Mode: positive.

add_spectrum(title=1, parent_mz=250.1074, z="1+", mz_values=np.array([43.0169,65.0383,91.0543,105.0688,117.0708,119.0854,127.0548,128.0616,129.0699,131.0729,132.0569]), intensity_values=np.array([83,40,999,46,50,69,83,261,245,65,42]), annotation=["C2H3O+","C5H5+ (C8H11NO4 lost)","C7H7+ (C6H9NO4 lost)","C8H9+ (C5H7NO4 lost)","","C9H11+ (C4H5NO4 lost)","C10H7+ (C3H9NO4 lost)","C10H8+•","C10H9+ (C3H7NO4 lost)","",""])
Ion formula C13H16NO4+; adduct and structure open. Estimated probability 0.94. Retention 326 s.

add_spectrum(title=2, parent_mz=250.1074, z="1+", mz_values=np.array([91.0543,104.0346,146.0962,147.0802,164.1067,166.9601,190.0879,214.0863,232.0961,232.1276,250.1077]), intensity_values=np.array([281,68,66,999,214,43,139,41,457,44,387]), annotation=["C7H7+ (C6H9NO4 lost)","C3H6NO3+ (C10H10O lost)","C10H12N+ (C3H4O4 lost)","C10H11O+ (C3H5NO3 lost)","C10H14NO+ (C3H2O3 lost)","","","C13H12NO2+ (2 H2O lost)","C13H14NO3+ (H2O lost)","","precursor"])
Ion C13H16NO4+, likely [M+H]+ of C13H15NO4; structure open. Estimated probability 0.99. Retention 328 s.

add_spectrum(title=3, parent_mz=250.1074, z="1+", mz_values=np.array([91.0540,119.0836,128.0612,129.0706,131.0858,147.0807,191.0665,195.9607,222.0870]), intensity_values=np.array([999,53,122,771,79,513,185,78,57]), annotation=["C7H7+ (C6H9NO4 lost)","","C10H8+•","C10H9+ (C3H7NO4 lost)","C10H11+ (C3H5NO4 lost)","C10H11O+ (C3H5NO3 lost)","","",""])
Best ion formula, uncertain: C13H16NO4+. Estimated probability 0.73. Retention 330 s.

add_spectrum(title=4, parent_mz=241.1545, z="1+", mz_values=np.array([42.0333,57.0695,67.0289,73.0647,80.0491,81.0449,82.0629,95.0729,96.0810,109.0387,110.0471,122.0585,123.0540,123.0912,124.0764,127.0506,135.0924,137.0707,138.0782,139.0862,151.0860,152.0941,153.0646,153.1010,163.0857,164.0934,169.0970,181.0973,191.1187,195.1126,205.1344,206.1414,241.1546]), intensity_values=np.array([51,95,71,128,43,149,45,58,87,186,314,42,63,181,91,204,46,630,54,45,252,621,44,71,88,41,999,108,228,59,66,150,339]), annotation=["C2H4N+ (C10H17NO3 lost)","C4H9+ (C8H12N2O3 lost)","C3H3N2+ (C9H18O3 lost)","C4H9O+ (C8H12N2O2 lost)","C5H6N+ (C7H15NO3 lost)","C4H5N2+ (C8H16O3 lost)","","","C6H10N+ (C6H11NO3 lost)","C5H5N2O+ (C7H16O2 lost)","C5H6N2O+•","","C6H7N2O+ (C6H14O2 lost)","C7H11N2+ (C5H10O3 lost)","C7H10NO+ (C5H11NO2 lost)","C5H7N2O2+ (C7H14O lost)","","C7H9N2O+ (C5H12O2 lost)","","C7H11N2O+ (C5H10O2 lost)","C8H11N2O+ (C4H10O2 lost)","C8H12N2O+•","C7H9N2O2+ (C5H12O lost)","C8H13N2O+ (C4H8O2 lost)","C9H11N2O+ (C3H10O2 lost)","","C8H13N2O2+ (C4H8O lost)","C9H13N2O2+ (C3H8O lost)","","C10H15N2O2+ (C2H6O lost)","","C12H18N2O+•","precursor"])
Ion C12H21N2O3+, likely [M+H]+ of C12H20N2O3; structure open. Estimated probability 0.97. Retention 332 s.
Chance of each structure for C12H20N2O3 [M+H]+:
- Neohydroxyaspergillic Acid, CC(C)Cc1ncc(C(O)C(C)C)n(O)c1=O 0.19
- CCC(C)(O)c1cnc(CC(C)C)c(=O)n1O 0.16
- other 0.65

add_spectrum(title=5, parent_mz=241.1545, z="1+", mz_values=np.array([43.0542,57.0697,70.0652,73.0648,79.0541,81.0449,82.0520,82.0651,96.0806,106.0650,109.0398,110.0470,123.0917,124.0760,127.0500,133.0764,137.0710,138.0780,151.0866,152.0944,153.0673,153.1023,163.0870,164.0948,169.0975,191.1186,195.1133,205.1339,206.1416,223.1443,241.1553]), intensity_values=np.array([69,56,44,43,61,260,43,40,44,47,419,290,204,170,176,56,643,93,424,609,47,96,79,42,999,172,52,78,195,140,350]), annotation=["C3H7+ (C9H14N2O3 lost)","C4H9+ (C8H12N2O3 lost)","C4H8N+ (C8H13NO3 lost)","C4H9O+ (C8H12N2O2 lost)","C6H7+ (C6H14N2O3 lost)","C4H5N2+ (C8H16O3 lost)","","C5H8N+ (C7H13NO3 lost)","C6H10N+ (C6H11NO3 lost)","C7H8N+ (C5H13NO3 lost)","C5H5N2O+ (C7H16O2 lost)","C5H6N2O+•","C7H11N2+ (C5H10O3 lost)","C7H10NO+ (C5H11NO2 lost)","C5H7N2O2+ (C7H14O lost)","","C7H9N2O+ (C5H12O2 lost)","","C8H11N2O+ (C4H10O2 lost)","C8H12N2O+•","","C8H13N2O+ (C4H8O2 lost)","C9H11N2O+ (C3H10O2 lost)","","C8H13N2O2+ (C4H8O lost)","C11H15N2O+ (CH6O2 lost)","C10H15N2O2+ (C2H6O lost)","C12H17N2O+ (2 H2O lost)","C12H18N2O+•","C12H19N2O2+ (H2O lost)","precursor"])
Ion C12H21N2O3+, likely [M+H]+ of C12H20N2O3; structure open. Estimated probability 0.98. Retention 333 s.
Chance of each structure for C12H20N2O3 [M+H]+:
- Neohydroxyaspergillic Acid, CC(C)Cc1ncc(C(O)C(C)C)n(O)c1=O 0.19
- CCC(C)(O)c1cnc(CC(C)C)c(=O)n1O 0.16
- other 0.65

add_spectrum(title=6, parent_mz=241.1545, z="1+", mz_values=np.array([41.0384,42.0337,43.0534,54.0336,55.0539,67.0544,68.0497,69.0450,73.0648,77.0391,80.0496,81.0449,82.0523,82.0628,94.0645,95.0725,96.0808,109.0390,110.0476,121.0757,123.0545,135.0551,137.0712,153.0651,163.0864,191.1187]), intensity_values=np.array([126,48,218,168,267,47,47,77,313,78,119,999,239,89,180,156,64,299,829,43,44,68,850,44,84,49]), annotation=["C3H5+","C2H4N+ (C10H17NO3 lost)","C3H7+ (C9H14N2O3 lost)","C3H4N+ (C9H17NO3 lost)","C4H7+ (C8H14N2O3 lost)","C5H7+ (C7H14N2O3 lost)","C4H6N+ (C8H15NO3 lost)","C3H5N2+ (C9H16O3 lost)","C4H9O+ (C8H12N2O2 lost)","C6H5+ (C6H16N2O3 lost)","C5H6N+ (C7H15NO3 lost)","C4H5N2+ (C8H16O3 lost)","","","C6H8N+ (C6H13NO3 lost)","","C6H10N+ (C6H11NO3 lost)","C5H5N2O+ (C7H16O2 lost)","C5H6N2O+•","C7H9N2+ (C5H12O3 lost)","C6H7N2O+ (C6H14O2 lost)","","C7H9N2O+ (C5H12O2 lost)","C7H9N2O2+ (C5H12O lost)","C9H11N2O+ (C3H10O2 lost)",""])
Ion C12H21N2O3+, likely [M+H]+ of C12H20N2O3; structure open. Class: Diazines. Estimated probability 0.94. Retention 333 s.
Chance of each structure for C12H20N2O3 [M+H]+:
- CCC(C)(O)c1cnc(CC(C)C)c(=O)n1O 0.23
- Neohydroxyaspergillic Acid, CC(C)Cc1ncc(C(O)C(C)C)n(O)c1=O 0.19
- other 0.58

add_spectrum(title=7, parent_mz=241.1545, z="1+", mz_values=np.array([73.0644,81.0448,82.0650,94.0643,95.0725,96.0805,106.0652,109.0395,110.0471,123.0919,124.0756,127.0500,137.0709,138.0786,151.0864,152.0946,153.0656,153.1018,163.0864,164.0941,169.0974,181.0973,191.1177,205.1341,206.1415,223.1440,241.1549]), intensity_values=np.array([84,234,53,52,51,115,44,377,399,179,166,239,725,81,375,685,64,78,116,56,999,78,115,101,269,179,383]), annotation=["C4H9O+ (C8H12N2O2 lost)","C4H5N2+ (C8H16O3 lost)","C5H8N+ (C7H13NO3 lost)","C6H8N+ (C6H13NO3 lost)","","C6H10N+ (C6H11NO3 lost)","C7H8N+ (C5H13NO3 lost)","C5H5N2O+ (C7H16O2 lost)","C5H6N2O+•","C7H11N2+ (C5H10O3 lost)","C7H10NO+ (C5H11NO2 lost)","C5H7N2O2+ (C7H14O lost)","C7H9N2O+ (C5H12O2 lost)","","C8H11N2O+ (C4H10O2 lost)","C8H12N2O+•","C7H9N2O2+ (C5H12O lost)","C8H13N2O+ (C4H8O2 lost)","C9H11N2O+ (C3H10O2 lost)","","C8H13N2O2+ (C4H8O lost)","C9H13N2O2+ (C3H8O lost)","C11H15N2O+ (CH6O2 lost)","C12H17N2O+ (2 H2O lost)","C12H18N2O+•","C12H19N2O2+ (H2O lost)","precursor"])
Ion C12H21N2O3+, likely [M+H]+ of C12H20N2O3; structure open. Estimated probability 0.98. Retention 334 s.
Chance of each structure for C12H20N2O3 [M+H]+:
- Neohydroxyaspergillic Acid, CC(C)Cc1ncc(C(O)C(C)C)n(O)c1=O 0.19
- CCC(C)(O)c1cnc(CC(C)C)c(=O)n1O 0.16
- other 0.65

add_spectrum(title=8, parent_mz=241.1545, z="1+", mz_values=np.array([41.0383,42.0333,43.0539,54.0336,55.0539,67.0295,67.0536,68.0492,69.0443,73.0643,77.0383,80.0493,81.0448,82.0523,82.0639,94.0646,95.0723,96.0803,109.0391,109.0761,110.0473,119.0601,137.0710,163.0866,191.1170]), intensity_values=np.array([102,67,149,184,158,49,54,73,77,156,42,47,999,228,137,175,93,64,290,73,823,59,869,57,52]), annotation=["C3H5+","C2H4N+ (C10H17NO3 lost)","C3H7+ (C9H14N2O3 lost)","C3H4N+ (C9H17NO3 lost)","C4H7+ (C8H14N2O3 lost)","C3H3N2+ (C9H18O3 lost)","C5H7+ (C7H14N2O3 lost)","C4H6N+ (C8H15NO3 lost)","C3H5N2+ (C9H16O3 lost)","C4H9O+ (C8H12N2O2 lost)","C6H5+ (C6H16N2O3 lost)","C5H6N+ (C7H15NO3 lost)","C4H5N2+ (C8H16O3 lost)","","C5H8N+ (C7H13NO3 lost)","C6H8N+ (C6H13NO3 lost)","","C6H10N+ (C6H11NO3 lost)","C5H5N2O+ (C7H16O2 lost)","C6H9N2+ (C6H12O3 lost)","C5H6N2O+•","C7H7N2+ (C5H14O3 lost)","C7H9N2O+ (C5H12O2 lost)","C9H11N2O+ (C3H10O2 lost)","C11H15N2O+ (CH6O2 lost)"])
Ion C12H21N2O3+, likely [M+H]+ of C12H20N2O3; structure open. Estimated probability 0.94. Retention 334 s.
Chance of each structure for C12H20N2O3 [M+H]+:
- CCC(C)(O)c1cnc(CC(C)C)c(=O)n1O 0.23
- Neohydroxyaspergillic Acid, CC(C)Cc1ncc(C(O)C(C)C)n(O)c1=O 0.19
- other 0.58

add_spectrum(title=9, parent_mz=241.1545, z="1+", mz_values=np.array([41.0382,43.0537,54.0337,55.0541,67.0541,68.0494,69.0445,73.0646,79.0542,80.0493,81.0449,82.0524,82.0632,94.0647,95.0726,96.0805,109.0395,109.0762,110.0473,119.0605,137.0709,163.0857,191.1184]), intensity_values=np.array([86,166,192,165,52,74,66,123,60,78,999,200,97,125,69,48,234,69,777,48,761,52,46]), annotation=["C3H5+","C3H7+ (C9H14N2O3 lost)","C3H4N+ (C9H17NO3 lost)","C4H7+ (C8H14N2O3 lost)","C5H7+ (C7H14N2O3 lost)","C4H6N+ (C8H15NO3 lost)","C3H5N2+ (C9H16O3 lost)","C4H9O+ (C8H12N2O2 lost)","C6H7+ (C6H14N2O3 lost)","C5H6N+ (C7H15NO3 lost)","C4H5N2+ (C8H16O3 lost)","","","C6H8N+ (C6H13NO3 lost)","","C6H10N+ (C6H11NO3 lost)","C5H5N2O+ (C7H16O2 lost)","C6H9N2+ (C6H12O3 lost)","C5H6N2O+•","C7H7N2+ (C5H14O3 lost)","C7H9N2O+ (C5H12O2 lost)","C9H11N2O+ (C3H10O2 lost)","C11H15N2O+ (CH6O2 lost)"])
Ion C12H21N2O3+, likely [M+H]+ of C12H20N2O3; structure open. Class: Diazines. Estimated probability 0.94. Retention 336 s.
Chance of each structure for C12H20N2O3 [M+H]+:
- CCC(C)(O)c1cnc(CC(C)C)c(=O)n1O 0.23
- Neohydroxyaspergillic Acid, CC(C)Cc1ncc(C(O)C(C)C)n(O)c1=O 0.19
- other 0.58

add_spectrum(title=10, parent_mz=241.1545, z="1+", mz_values=np.array([43.0535,73.0644,81.0448,82.0651,95.0723,96.0807,106.0648,109.0395,110.0474,123.0918,124.0757,127.0498,137.0712,138.0785,151.0867,152.0947,153.0657,153.1021,163.0863,169.0971,181.0978,191.1181,205.1337,206.1415,223.1439,241.1549]), intensity_values=np.array([47,70,194,73,53,84,40,342,378,109,203,192,606,63,372,529,55,61,109,999,51,144,63,234,163,366]), annotation=["C3H7+ (C9H14N2O3 lost)","C4H9O+ (C8H12N2O2 lost)","C4H5N2+ (C8H16O3 lost)","C5H8N+ (C7H13NO3 lost)","","C6H10N+ (C6H11NO3 lost)","C7H8N+ (C5H13NO3 lost)","C5H5N2O+ (C7H16O2 lost)","C5H6N2O+•","C7H11N2+ (C5H10O3 lost)","C7H10NO+ (C5H11NO2 lost)","C5H7N2O2+ (C7H14O lost)","C7H9N2O+ (C5H12O2 lost)","","C8H11N2O+ (C4H10O2 lost)","C8H12N2O+•","C7H9N2O2+ (C5H12O lost)","C8H13N2O+ (C4H8O2 lost)","C9H11N2O+ (C3H10O2 lost)","C8H13N2O2+ (C4H8O lost)","C9H13N2O2+ (C3H8O lost)","C11H15N2O+ (CH6O2 lost)","C12H17N2O+ (2 H2O lost)","C12H18N2O+•","C12H19N2O2+ (H2O lost)","precursor"])
Ion C12H21N2O3+, likely [M+H]+ of C12H20N2O3; structure open. Estimated probability 0.98. Retention 337 s.
Chance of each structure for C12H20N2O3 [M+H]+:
- Neohydroxyaspergillic Acid, CC(C)Cc1ncc(C(O)C(C)C)n(O)c1=O 0.19
- CCC(C)(O)c1cnc(CC(C)C)c(=O)n1O 0.16
- other 0.65

add_spectrum(title=11, parent_mz=241.1545, z="1+", mz_values=np.array([41.0379,42.0333,43.0537,54.0336,55.0543,67.0288,68.0492,69.0447,73.0645,79.0542,80.0493,81.0449,82.0525,82.0635,94.0645,95.0723,96.0809,109.0394,109.0760,110.0476,137.0709,163.0862,191.1180]), intensity_values=np.array([87,67,173,190,222,60,75,53,145,48,78,999,196,106,148,96,56,224,69,794,881,58,63]), annotation=["C3H5+","C2H4N+ (C10H17NO3 lost)","C3H7+ (C9H14N2O3 lost)","C3H4N+ (C9H17NO3 lost)","C4H7+ (C8H14N2O3 lost)","C3H3N2+ (C9H18O3 lost)","C4H6N+ (C8H15NO3 lost)","C3H5N2+ (C9H16O3 lost)","C4H9O+ (C8H12N2O2 lost)","C6H7+ (C6H14N2O3 lost)","C5H6N+ (C7H15NO3 lost)","C4H5N2+ (C8H16O3 lost)","","","C6H8N+ (C6H13NO3 lost)","","C6H10N+ (C6H11NO3 lost)","C5H5N2O+ (C7H16O2 lost)","C6H9N2+ (C6H12O3 lost)","C5H6N2O+•","C7H9N2O+ (C5H12O2 lost)","C9H11N2O+ (C3H10O2 lost)","C11H15N2O+ (CH6O2 lost)"])
Ion C12H21N2O3+, likely [M+H]+ of C12H20N2O3; structure open. Estimated probability 0.94. Retention 337 s.
Chance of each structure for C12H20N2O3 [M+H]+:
- CCC(C)(O)c1cnc(CC(C)C)c(=O)n1O 0.23
- Neohydroxyaspergillic Acid, CC(C)Cc1ncc(C(O)C(C)C)n(O)c1=O 0.19
- other 0.58

add_spectrum(title=12, parent_mz=197.1647, z="1+", mz_values=np.array([96.0812,136.0992,179.1544]), intensity_values=np.array([114,209,999]), annotation=["C6H10N+ (C5H11NO lost)","C8H12N2+•","C11H19N2+ (H2O lost)"])
Ion formula C11H21N2O+; adduct and structure open. Estimated probability 1.00. Retention 339 s.

add_spectrum(title=13, parent_mz=169.0969, z="1+", mz_values=np.array([43.0548,69.0444,73.0640,81.0441,82.0515,109.0380,110.0466,113.0337,127.0497,137.0701,151.0555,151.0864,152.0945,169.0971]), intensity_values=np.array([34,28,41,172,54,115,95,46,195,225,31,274,445,999]), annotation=["C3H7+ (C5H6N2O2 lost)","C3H5N2+ (C5H8O2 lost)","C4H9O+ (C4H4N2O lost)","C4H5N2+ (C4H8O2 lost)","","","C5H6N2O+•","C4H5N2O2+ (C4H8 lost)","C5H7N2O2+ (C3H6 lost)","C7H9N2O+ (CH4O lost)","","C8H11N2O+ (H2O lost)","C8H12N2O+•","precursor"])
Ion formula C8H13N2O2+; adduct and structure open. Estimated probability 0.99. Retention 339 s.

add_spectrum(title=14, parent_mz=169.0969, z="1+", mz_values=np.array([41.0380,54.0335,55.0166,69.0443,77.0381,81.0451,82.0530,83.0592,109.0388,110.0461,119.0612,137.0671]), intensity_values=np.array([342,285,56,80,214,999,501,144,243,112,116,57]), annotation=["C3H5+ (C5H8N2O2 lost)","C3H4N+ (C5H9NO2 lost)","C3H3O+ (C5H10N2O lost)","C3H5N2+ (C5H8O2 lost)","C6H5+ (C2H8N2O2 lost)","C4H5N2+ (C4H8O2 lost)","","","C5H5N2O+ (C3H8O lost)","C5H6N2O+•","",""])
Ion C8H13N2O2+, likely [M+H]+ of C8H12N2O2; structure open. Estimated probability 0.98. Retention 339 s.
Chance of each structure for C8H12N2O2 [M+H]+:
- 5-(2-methylpropyl)-1H-imidazole-4-carboxylic acid, CC(C)Cc1[nH]cnc1C(=O)O 0.11
- 1-pyrazin-2-ylbutane-1,2-diol, CCC(O)C(O)c1cnccn1 0.05
- O=C(CCCO)Cc1cnc[nH]1 (in silico) 0.04
- other 0.80

add_spectrum(title=15, parent_mz=241.1545, z="1+", mz_values=np.array([55.0538,57.0694,73.0646,81.0444,82.0650,94.0655,95.0720,96.0805,109.0392,110.0470,123.0914,124.0755,127.0497,137.0708,138.0783,151.0860,152.0942,153.0651,153.1016,163.0859,164.0936,169.0971,181.0972,191.1180,195.1488,205.1336,206.1411,223.1439,241.1547]), intensity_values=np.array([51,46,45,290,62,53,66,103,411,401,180,235,204,909,85,438,794,50,57,133,49,999,65,174,43,51,254,245,518]), annotation=["C4H7+ (C8H14N2O3 lost)","C4H9+ (C8H12N2O3 lost)","C4H9O+ (C8H12N2O2 lost)","C4H5N2+ (C8H16O3 lost)","C5H8N+ (C7H13NO3 lost)","C6H8N+ (C6H13NO3 lost)","","C6H10N+ (C6H11NO3 lost)","C5H5N2O+ (C7H16O2 lost)","C5H6N2O+•","C7H11N2+ (C5H10O3 lost)","C7H10NO+ (C5H11NO2 lost)","C5H7N2O2+ (C7H14O lost)","C7H9N2O+ (C5H12O2 lost)","","C8H11N2O+ (C4H10O2 lost)","C8H12N2O+•","C7H9N2O2+ (C5H12O lost)","C8H13N2O+ (C4H8O2 lost)","C9H11N2O+ (C3H10O2 lost)","","C8H13N2O2+ (C4H8O lost)","C9H13N2O2+ (C3H8O lost)","C11H15N2O+ (CH6O2 lost)","C11H19N2O+ (CH2O2 lost)","C12H17N2O+ (2 H2O lost)","C12H18N2O+•","C12H19N2O2+ (H2O lost)","precursor"])
Ion C12H21N2O3+, likely [M+H]+ of C12H20N2O3; structure open. Class: Diazines. Estimated probability 0.98. Retention 340 s.
Chance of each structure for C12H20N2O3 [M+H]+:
- Neohydroxyaspergillic Acid, CC(C)Cc1ncc(C(O)C(C)C)n(O)c1=O 0.19
- CCC(C)(O)c1cnc(CC(C)C)c(=O)n1O 0.16
- other 0.65

add_spectrum(title=16, parent_mz=241.1545, z="1+", mz_values=np.array([43.0535,57.0695,69.0444,73.0644,81.0448,82.0648,94.0641,95.0722,96.0807,106.0649,109.0395,110.0471,123.0549,123.0918,124.0755,127.0498,137.0708,138.0784,151.0863,152.0943,153.0658,153.1018,163.0863,164.0939,169.0972,181.0974,191.1176,195.1128,205.1337,206.1412,223.1436,241.1548]), intensity_values=np.array([41,45,44,73,223,55,43,49,99,53,434,438,54,98,204,234,665,60,377,624,72,63,123,45,999,73,153,59,80,260,240,448]), annotation=["C3H7+ (C9H14N2O3 lost)","C4H9+ (C8H12N2O3 lost)","C3H5N2+ (C9H16O3 lost)","C4H9O+ (C8H12N2O2 lost)","C4H5N2+ (C8H16O3 lost)","C5H8N+ (C7H13NO3 lost)","C6H8N+ (C6H13NO3 lost)","","C6H10N+ (C6H11NO3 lost)","C7H8N+ (C5H13NO3 lost)","C5H5N2O+ (C7H16O2 lost)","C5H6N2O+•","C6H7N2O+ (C6H14O2 lost)","C7H11N2+ (C5H10O3 lost)","C7H10NO+ (C5H11NO2 lost)","C5H7N2O2+ (C7H14O lost)","C7H9N2O+ (C5H12O2 lost)","","C8H11N2O+ (C4H10O2 lost)","C8H12N2O+•","C7H9N2O2+ (C5H12O lost)","C8H13N2O+ (C4H8O2 lost)","C9H11N2O+ (C3H10O2 lost)","","C8H13N2O2+ (C4H8O lost)","C9H13N2O2+ (C3H8O lost)","C11H15N2O+ (CH6O2 lost)","C10H15N2O2+ (C2H6O lost)","C12H17N2O+ (2 H2O lost)","C12H18N2O+•","C12H19N2O2+ (H2O lost)","precursor"])
Ion C12H21N2O3+, likely [M+H]+ of C12H20N2O3; structure open. Estimated probability 0.98. Retention 341 s.
Chance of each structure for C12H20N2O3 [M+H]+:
- Neohydroxyaspergillic Acid, CC(C)Cc1ncc(C(O)C(C)C)n(O)c1=O 0.19
- CCC(C)(O)c1cnc(CC(C)C)c(=O)n1O 0.16
- other 0.65

add_spectrum(title=17, parent_mz=241.1545, z="1+", mz_values=np.array([41.0381,42.0332,43.0538,54.0336,55.0543,57.0695,67.0293,68.0491,69.0444,73.0645,77.0383,79.0542,80.0494,81.0448,82.0525,82.0634,94.0645,95.0722,96.0804,108.0685,109.0394,109.0755,110.0472,119.0598,123.0536,135.0549,137.0707,153.0652,163.0855,191.1172]), intensity_values=np.array([86,64,148,195,229,41,52,62,55,133,52,54,77,999,214,97,126,79,89,47,222,81,828,54,42,60,688,41,56,84]), annotation=["C3H5+","C2H4N+ (C10H17NO3 lost)","C3H7+ (C9H14N2O3 lost)","C3H4N+ (C9H17NO3 lost)","C4H7+ (C8H14N2O3 lost)","C4H9+ (C8H12N2O3 lost)","C3H3N2+ (C9H18O3 lost)","C4H6N+ (C8H15NO3 lost)","C3H5N2+ (C9H16O3 lost)","C4H9O+ (C8H12N2O2 lost)","C6H5+ (C6H16N2O3 lost)","C6H7+ (C6H14N2O3 lost)","C5H6N+ (C7H15NO3 lost)","C4H5N2+ (C8H16O3 lost)","","","C6H8N+ (C6H13NO3 lost)","","C6H10N+ (C6H11NO3 lost)","","C5H5N2O+ (C7H16O2 lost)","C6H9N2+ (C6H12O3 lost)","C5H6N2O+•","C7H7N2+ (C5H14O3 lost)","","","C7H9N2O+ (C5H12O2 lost)","C7H9N2O2+ (C5H12O lost)","C9H11N2O+ (C3H10O2 lost)","C11H15N2O+ (CH6O2 lost)"])
Ion C12H21N2O3+, likely [M+H]+ of C12H20N2O3; structure open. Estimated probability 0.94. Retention 341 s.
Chance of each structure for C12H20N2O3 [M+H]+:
- CCC(C)(O)c1cnc(CC(C)C)c(=O)n1O 0.23
- Neohydroxyaspergillic Acid, CC(C)Cc1ncc(C(O)C(C)C)n(O)c1=O 0.19
- other 0.58

add_spectrum(title=18, parent_mz=188.1643, z="1+", mz_values=np.array([41.0382,42.0332,43.0172,43.0533,44.0488,45.0316,55.0542,57.0564,58.0649,60.0441,69.0696,104.0481,128.1419]), intensity_values=np.array([779,99,464,452,471,94,999,62,200,311,348,50,154]), annotation=["C3H5+ (C7H17NO2 lost)","C2H4N+ (C8H18O2 lost)","C2H3O+ (C8H19NO lost)","C3H7+ (C7H15NO2 lost)","C2H6N+ (C8H16O2 lost)","","C4H7+ (C6H15NO2 lost)","","C3H8N+ (C7H14O2 lost)","C2H6NO+ (C8H16O lost)","C5H9+ (C5H13NO2 lost)","",""])
Ion C10H22NO2+, likely [M+H]+ of C10H21NO2; structure open. Estimated probability 0.99. Retention 342 s.
Chance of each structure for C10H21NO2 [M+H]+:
- CCCCCC(O)C(C)NC(C)=O (in silico) 0.18
- N-(2-hydroxyoctyl)acetamide, CCCCCCC(O)CNC(C)=O 0.06
- other 0.76

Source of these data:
Sample origin: Aspergillus section Flavi
Mass spectrometer: Agilent Quadrupole Time-of-Flight LC/MS
Study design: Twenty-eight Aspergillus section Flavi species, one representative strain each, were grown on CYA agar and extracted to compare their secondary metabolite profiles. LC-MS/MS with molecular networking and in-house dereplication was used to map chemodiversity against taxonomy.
Sample metadata: time: 7 days; extract: isopropanol:ethyl acetate (1:3) with 1% formic acid; material: agar culture plugs; medium: Czapek yeast agar (CYA)
Title: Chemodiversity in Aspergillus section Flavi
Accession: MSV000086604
